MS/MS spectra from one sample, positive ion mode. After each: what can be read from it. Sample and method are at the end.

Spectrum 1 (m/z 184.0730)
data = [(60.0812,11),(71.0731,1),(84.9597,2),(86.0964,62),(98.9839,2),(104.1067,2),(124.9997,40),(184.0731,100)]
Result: [M+H]+ of Phosphocholine (C5H14NO4P); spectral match. C[N+](C)(C)CCOP(=O)([O-])O. (Organonitrogen compounds). Eluted at 15 s.
Fragment ions: 60.0812 C3H10N+ protonated trimethylamine; 86.0964 C5H12N+ loss of H3PO4; 98.9839 H4O4P+ loss of C5H11N; 104.1067 C5H14NO+ choline; 124.9997 C2H6O4P+ loss of C3H9N; 184.0731 precursor

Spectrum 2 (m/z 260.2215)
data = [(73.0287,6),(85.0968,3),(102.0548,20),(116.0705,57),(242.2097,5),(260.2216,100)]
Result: Ion C14H30NO3+, likely [M+H]+ of C14H29NO3; structure open. Confidence 0.90. Eluted at 267 s.
Fragment ions: 73.0287 C3H5O2+; 102.0548 C4H8NO2+; 116.0705 C5H10NO2+; 260.2216 precursor

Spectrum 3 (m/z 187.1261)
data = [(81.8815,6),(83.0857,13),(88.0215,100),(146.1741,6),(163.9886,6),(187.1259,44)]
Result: Ion C9H19N2S+, likely [M+H]+ of C9H18N2S; structure open. Confidence 0.91. Eluted at 526 s.
Fragment ions: 83.0857 C6H11+; 88.0215 C3H6NS+ loss of C6H13N; 187.1259 precursor
Structure candidates for C9H18N2S [M+H]+, most likely first: 3-butyl-2,3,6,7-tetrahydro-1,4-thiazepin-5-amine, CCCCC1CSCCC(N)=N1 4%; N,4-diethyl-4-methyl-1,3-thiazinan-2-imine, CCN=C1NC(C)(CC)CCS1 4%; CSCC(N)=NC1CCCCC1 (in silico) 3%; none of these 89%

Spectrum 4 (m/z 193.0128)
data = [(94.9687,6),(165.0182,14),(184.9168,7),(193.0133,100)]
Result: Ion C9H5O5+, likely [M+H]+ of C9H4O5; structure open. Confidence 0.93. Eluted at 609 s.
Fragment ions: 165.0182 C8H5O4+ loss of CO; 193.0133 precursor
Structure candidates for C9H4O5 [M+H]+, most likely first: Trimellitic anhydride, O=C(O)c1ccc2c(c1)C(=O)OC2=O 41%; 3H-furo[3,4-f][1,2]benzodioxole-5,7-dione, O=C1OC(=O)c2cc3c(cc21)COO3 17%; none of these 42%

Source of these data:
Instrument: Q Exactive
Run details: run type: blank
Dataset: ABX 3D Mouse Plates 22-28
